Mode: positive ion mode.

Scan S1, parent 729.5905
184.073 [1000] (C5H15NO4P+)
Result: sphingomyelin; SM 36:2;O2; C41H81N2O6P; [M+H]+. Only the total of carbons and double bonds is known.

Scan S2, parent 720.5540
184.073 [1000] (C5H15NO4P+) / 720.551 [79] (C39H79NO8P+ (precursor))
Result: Fragments are those of a phosphatidylcholine. Mass fits PC 31:0, C39H78NO8P, as [M+H]+. Sum composition; the individual chains are not resolved.

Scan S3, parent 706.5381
184.073 [1000] (C5H15NO4P+) / 185.077 [116]
Result: Lipid: PC 30:0 (C38H76NO8P, [M+H]+).

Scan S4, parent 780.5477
86.096 [568] (C5H12N+) / 146.981 [929] (C2H5NaO4P+) / 184.073 [589] / 491.259 [385] / 575.508 [553] / 597.477 [1000] / 612.678 [362] / 616.858 [360] / 721.476 [760] (C39H71NaO8P+ (C3H9N lost)) / 780.550 [799] (C42H80NNaO8P+ (precursor))
Result: C42H80NNaO8P+; most likely C42H80NO8P as [M+Na]+. No structure assigned.

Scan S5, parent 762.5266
184.073 [284] / 185.077 [109] / 186.077 [91] / 577.517 [1000] (C37H69O4+)
Result: Level 3: PS 34:1 | C40H76NO10P | [M+H]+.

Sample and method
Organism: Homo sapiens
Acquired on: Thermo Q Exactive Orbitrap
Study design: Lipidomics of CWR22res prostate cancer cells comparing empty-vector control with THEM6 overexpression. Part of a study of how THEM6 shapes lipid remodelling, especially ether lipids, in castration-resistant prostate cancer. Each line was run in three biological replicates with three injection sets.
Preparation in this study: Monophasic extraction of cell plates with butanol-methanol 1:1; reversed-phase Acquity CSH C18 (100 x 2.1 mm, 1.7 um) on Q Exactive Orbitrap, positive mode.
This injection: extract: butanol-methanol 1:1; genotype: empty vector control; material: prostate cancer cells; strain: CWR22res
Project: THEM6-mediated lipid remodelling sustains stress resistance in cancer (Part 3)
